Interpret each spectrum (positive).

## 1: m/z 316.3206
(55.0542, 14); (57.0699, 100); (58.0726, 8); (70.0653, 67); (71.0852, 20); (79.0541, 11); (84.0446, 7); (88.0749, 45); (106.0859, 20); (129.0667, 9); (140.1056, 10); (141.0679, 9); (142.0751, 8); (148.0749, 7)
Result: Composition C19H42NO2+; not identified further. (p = 1.00). Elutes at 58 s.
Peak formulas, by exact mass: 55.0542 = C4H7+; 57.0699 = C4H9+; 71.0852 = C5H11+; 79.0541 = C6H7+

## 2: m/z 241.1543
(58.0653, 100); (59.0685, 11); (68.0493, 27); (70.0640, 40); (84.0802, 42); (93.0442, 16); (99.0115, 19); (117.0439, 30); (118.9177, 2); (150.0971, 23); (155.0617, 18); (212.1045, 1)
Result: Composition C12H21N2O3+; not identified further. (p = 0.91). Elutes at 58 s.
Peak formulas, by exact mass: 58.0653 = C3H8N+; 68.0493 = C4H6N+; 70.0640 = C4H8N+; 84.0802 = C5H10N+; 93.0442 = C5H5N2+; 117.0439 = C7H5N2+

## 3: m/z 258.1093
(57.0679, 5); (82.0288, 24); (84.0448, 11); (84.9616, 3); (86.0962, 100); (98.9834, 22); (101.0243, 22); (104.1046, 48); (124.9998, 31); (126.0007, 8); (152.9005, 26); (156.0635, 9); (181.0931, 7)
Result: Composition C8H21NO6P+; not identified further. Class: Glycerophospholipids. (p = 0.96). Elutes at 58 s.
Peak formulas, by exact mass: 82.0288 = C4H4NO+; 84.0448 = C4H6NO+; 86.0962 = C5H12N+; 98.9834 = H4O4P+; 124.9998 = C2H6O4P+

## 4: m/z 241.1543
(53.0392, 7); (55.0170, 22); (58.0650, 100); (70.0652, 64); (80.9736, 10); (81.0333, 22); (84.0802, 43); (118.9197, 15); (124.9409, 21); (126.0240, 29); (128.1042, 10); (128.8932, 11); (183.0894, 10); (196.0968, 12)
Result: Composition C12H21N2O3+; not identified further. (p = 0.95). Elutes at 59 s.
Peak formulas, by exact mass: 53.0392 = C4H5+; 55.0170 = C3H3O+; 58.0650 = C3H8N+; 70.0652 = C4H8N+; 81.0333 = C5H5O+; 84.0802 = C5H10N+; 196.0968 = C10H14NO3+ (C2H7N lost)

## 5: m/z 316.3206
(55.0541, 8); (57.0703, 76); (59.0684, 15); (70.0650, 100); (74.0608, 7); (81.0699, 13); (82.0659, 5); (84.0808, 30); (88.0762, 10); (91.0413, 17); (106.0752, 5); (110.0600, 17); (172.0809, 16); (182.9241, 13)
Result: Composition C19H42NO2+; not identified further. Class: Fatty Acyls. (p = 0.99). Elutes at 63 s.
Peak formulas, by exact mass: 55.0541 = C4H7+; 57.0703 = C4H9+; 81.0699 = C6H9+

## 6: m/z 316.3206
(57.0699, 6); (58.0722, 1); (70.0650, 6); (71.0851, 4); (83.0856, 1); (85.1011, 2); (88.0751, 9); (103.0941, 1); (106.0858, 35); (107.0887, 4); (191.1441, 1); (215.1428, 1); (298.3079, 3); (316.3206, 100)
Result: Composition C19H42NO2+; not identified further. (p = 1.00). Elutes at 63 s.
Peak formulas, by exact mass: 57.0699 = C4H9+; 71.0851 = C5H11+; 85.1011 = C6H13+; 316.3206 = C19H42NO2+ precursor

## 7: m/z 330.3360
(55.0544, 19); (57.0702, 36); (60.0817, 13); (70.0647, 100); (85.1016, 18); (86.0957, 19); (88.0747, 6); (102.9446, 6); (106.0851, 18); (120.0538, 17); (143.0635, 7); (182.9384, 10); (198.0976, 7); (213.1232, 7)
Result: Composition C20H44NO2+; not identified further. Class: Fatty Acyls. (p = 0.98). Elutes at 107 s.
Peak formulas, by exact mass: 55.0544 = C4H7+; 57.0702 = C4H9+; 85.1016 = C6H13+

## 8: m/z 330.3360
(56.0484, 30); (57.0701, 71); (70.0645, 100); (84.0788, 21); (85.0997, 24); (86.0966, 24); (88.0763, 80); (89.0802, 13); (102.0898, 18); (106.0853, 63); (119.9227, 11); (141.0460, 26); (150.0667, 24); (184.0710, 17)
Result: Composition C20H44NO2+; not identified further. (p = 1.00). Elutes at 108 s.
Peak formulas, by exact mass: 57.0701 = C4H9+

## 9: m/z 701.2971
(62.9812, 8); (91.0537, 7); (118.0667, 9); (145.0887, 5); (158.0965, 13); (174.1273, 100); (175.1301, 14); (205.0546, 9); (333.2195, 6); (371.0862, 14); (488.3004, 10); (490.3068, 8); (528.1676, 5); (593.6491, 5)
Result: No confident match or formula. Elutes at 120 s.

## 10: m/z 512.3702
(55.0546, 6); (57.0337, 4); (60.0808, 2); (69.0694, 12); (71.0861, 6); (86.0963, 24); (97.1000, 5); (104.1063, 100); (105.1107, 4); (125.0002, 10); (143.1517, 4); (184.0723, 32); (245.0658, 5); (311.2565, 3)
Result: Composition C25H55NO7P+; not identified further. Class: Glycerophospholipids. (p = 0.94). Elutes at 121 s.
Peak formulas, by exact mass: 55.0546 = C4H7+; 57.0337 = C3H5O+; 69.0694 = C5H9+; 71.0861 = C5H11+; 86.0963 = C5H12N+; 104.1063 = C5H14NO+; 125.0002 = C2H6O4P+; 184.0723 = C5H15NO4P+

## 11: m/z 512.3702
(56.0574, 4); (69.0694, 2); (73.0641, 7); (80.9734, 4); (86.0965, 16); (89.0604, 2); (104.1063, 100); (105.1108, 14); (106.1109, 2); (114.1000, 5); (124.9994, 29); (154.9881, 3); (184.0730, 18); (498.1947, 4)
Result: C25H55NO7P+; most likely C25H54NO7P as [M+H]+. No structure assigned. (p = 0.94). Elutes at 122 s.
Ranked candidates for C25H54NO7P [M+H]+: 1-O-(2-methoxyhexadecyl)-glycerol-3-phosphocholine, CCCCCCCCCCCCCCC(COCC(O)COP(=O)([O-])OCC[N+](C)(C)C)OC (47%); something else (53%)
Peak formulas, by exact mass: 73.0641 = C4H9O+; 80.9734 = H2O3P+; 86.0965 = C5H12N+; 104.1063 = C5H14NO+; 124.9994 = C2H6O4P+; 184.0730 = C5H15NO4P+

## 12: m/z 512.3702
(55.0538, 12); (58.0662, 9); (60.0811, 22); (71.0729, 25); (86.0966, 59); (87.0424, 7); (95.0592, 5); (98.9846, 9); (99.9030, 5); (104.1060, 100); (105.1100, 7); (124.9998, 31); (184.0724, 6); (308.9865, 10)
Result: C25H55NO7P+; most likely C25H54NO7P as [M+H]+. No structure assigned. (p = 0.91). Elutes at 122 s.
Ranked candidates for C25H54NO7P [M+H]+: 1-O-(2-methoxyhexadecyl)-glycerol-3-phosphocholine, CCCCCCCCCCCCCCC(COCC(O)COP(=O)([O-])OCC[N+](C)(C)C)OC (30%); something else (70%)
Peak formulas, by exact mass: 55.0538 = C4H7+; 60.0811 = C3H10N+; 86.0966 = C5H12N+; 98.9846 = H4O4P+; 104.1060 = C5H14NO+; 124.9998 = C2H6O4P+; 184.0724 = C5H15NO4P+

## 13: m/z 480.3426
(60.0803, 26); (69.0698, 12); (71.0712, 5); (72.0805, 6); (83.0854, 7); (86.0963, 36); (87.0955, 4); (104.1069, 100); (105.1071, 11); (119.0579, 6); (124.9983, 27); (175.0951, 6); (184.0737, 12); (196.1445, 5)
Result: C24H51NO6P+; most likely C24H50NO6P as [M+H]+. No structure assigned. (p = 0.94). Elutes at 124 s.
Peak formulas, by exact mass: 60.0803 = C3H10N+; 69.0698 = C5H9+; 72.0805 = C4H10N+; 83.0854 = C6H11+; 86.0963 = C5H12N+; 104.1069 = C5H14NO+; 184.0737 = C5H15NO4P+

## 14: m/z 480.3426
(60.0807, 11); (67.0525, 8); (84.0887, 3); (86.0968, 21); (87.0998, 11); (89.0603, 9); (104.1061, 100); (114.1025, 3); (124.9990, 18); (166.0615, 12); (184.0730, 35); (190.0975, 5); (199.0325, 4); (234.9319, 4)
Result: Composition C24H51NO6P+; not identified further. Class: Glycerophospholipids. (p = 1.00). Elutes at 125 s.
Peak formulas, by exact mass: 60.0807 = C3H10N+; 86.0968 = C5H12N+; 104.1061 = C5H14NO+; 124.9990 = C2H6O4P+; 166.0615 = C9H10O3+•; 184.0730 = C5H15NO4P+

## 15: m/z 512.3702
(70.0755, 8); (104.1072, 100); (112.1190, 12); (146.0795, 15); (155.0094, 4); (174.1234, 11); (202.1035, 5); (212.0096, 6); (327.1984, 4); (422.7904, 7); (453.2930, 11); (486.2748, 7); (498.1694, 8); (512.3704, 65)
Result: C25H55NO7P+; most likely C25H54NO7P as [M+H]+. No structure assigned. (p = 0.92). Elutes at 125 s.
Ranked candidates for C25H54NO7P [M+H]+: 1-O-(2-methoxyhexadecyl)-glycerol-3-phosphocholine, CCCCCCCCCCCCCCC(COCC(O)COP(=O)([O-])OCC[N+](C)(C)C)OC (30%); CCCCCCCCCCCCCCCCCOCC(COP(=O)([O-])OCC[N+](C)(C)C)OO (12%); CCCCCCCCCCCCCCC(O)COCC(COP(=O)([O-])OCC[N+](C)(C)C)OC (4%); CCCCCCCCCCCCCCCC(C)(O)OCC(O)COP(=O)([O-])OCC[N+](C)(C)C (3%); something else (51%)
Peak formulas, by exact mass: 104.1072 = C5H14NO+; 512.3704 = C25H55NO7P+ precursor

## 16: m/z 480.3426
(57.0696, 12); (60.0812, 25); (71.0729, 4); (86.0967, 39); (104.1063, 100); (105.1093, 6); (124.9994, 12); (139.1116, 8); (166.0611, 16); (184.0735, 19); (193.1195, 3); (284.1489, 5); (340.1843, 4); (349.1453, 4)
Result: C24H51NO6P+; most likely C24H50NO6P as [M+H]+. No structure assigned. Class: Glycerophospholipids. (p = 0.93). Elutes at 126 s.
Peak formulas, by exact mass: 57.0696 = C4H9+; 60.0812 = C3H10N+; 86.0967 = C5H12N+; 104.1063 = C5H14NO+; 124.9994 = C2H6O4P+; 139.1116 = C9H15O+; 184.0735 = C5H15NO4P+

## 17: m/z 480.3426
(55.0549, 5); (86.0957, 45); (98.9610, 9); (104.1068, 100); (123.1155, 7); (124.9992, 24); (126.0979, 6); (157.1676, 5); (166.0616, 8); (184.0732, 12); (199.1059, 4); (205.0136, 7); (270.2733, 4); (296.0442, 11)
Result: C24H51NO6P+; most likely C24H50NO6P as [M+H]+. No structure assigned. (p = 0.92). Elutes at 128 s.
Peak formulas, by exact mass: 55.0549 = C4H7+; 86.0957 = C5H12N+; 104.1068 = C5H14NO+; 124.9992 = C2H6O4P+; 184.0732 = C5H15NO4P+

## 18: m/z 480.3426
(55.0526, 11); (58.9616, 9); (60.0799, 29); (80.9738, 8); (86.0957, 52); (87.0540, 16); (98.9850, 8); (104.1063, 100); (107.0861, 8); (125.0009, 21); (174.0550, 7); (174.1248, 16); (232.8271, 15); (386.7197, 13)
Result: C24H51NO6P+; most likely C24H50NO6P as [M+H]+. No structure assigned. (p = 0.91). Elutes at 128 s.
Peak formulas, by exact mass: 60.0799 = C3H10N+; 80.9738 = H2O3P+; 86.0957 = C5H12N+; 98.9850 = H4O4P+; 104.1063 = C5H14NO+; 107.0861 = C8H11+

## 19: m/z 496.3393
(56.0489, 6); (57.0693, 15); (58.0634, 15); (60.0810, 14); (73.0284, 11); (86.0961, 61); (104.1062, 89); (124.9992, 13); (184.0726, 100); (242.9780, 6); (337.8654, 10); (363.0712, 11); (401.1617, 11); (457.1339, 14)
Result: LPC 16:0, C24H50NO7P, [M+H]+; lysophosphatidylcholine by its class-specific fragments. Elutes at 140 s.
Peak formulas, by exact mass: 56.0489 = C3H6N+; 57.0693 = C4H9+; 60.0810 = C3H10N+; 73.0284 = C3H5O2+; 86.0961 = C5H12N+; 104.1062 = C5H14NO+; 124.9992 = C2H6O4P+; 184.0726 = C5H15NO4P+

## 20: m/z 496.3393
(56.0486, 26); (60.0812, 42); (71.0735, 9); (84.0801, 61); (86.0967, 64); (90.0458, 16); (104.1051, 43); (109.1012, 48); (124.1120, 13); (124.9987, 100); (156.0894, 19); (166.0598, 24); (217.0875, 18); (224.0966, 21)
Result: Composition C24H51NO7P+; not identified further. (p = 0.99). Elutes at 140 s.
Peak formulas, by exact mass: 56.0486 = C3H6N+; 60.0812 = C3H10N+; 84.0801 = C5H10N+; 86.0967 = C5H12N+; 109.1012 = C8H13+; 124.1120 = C8H14N+; 124.9987 = C2H6O4P+

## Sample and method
Organism or sample type: Tunicata
Acquired on: 6545 Q-TOF LC/MS
Preparation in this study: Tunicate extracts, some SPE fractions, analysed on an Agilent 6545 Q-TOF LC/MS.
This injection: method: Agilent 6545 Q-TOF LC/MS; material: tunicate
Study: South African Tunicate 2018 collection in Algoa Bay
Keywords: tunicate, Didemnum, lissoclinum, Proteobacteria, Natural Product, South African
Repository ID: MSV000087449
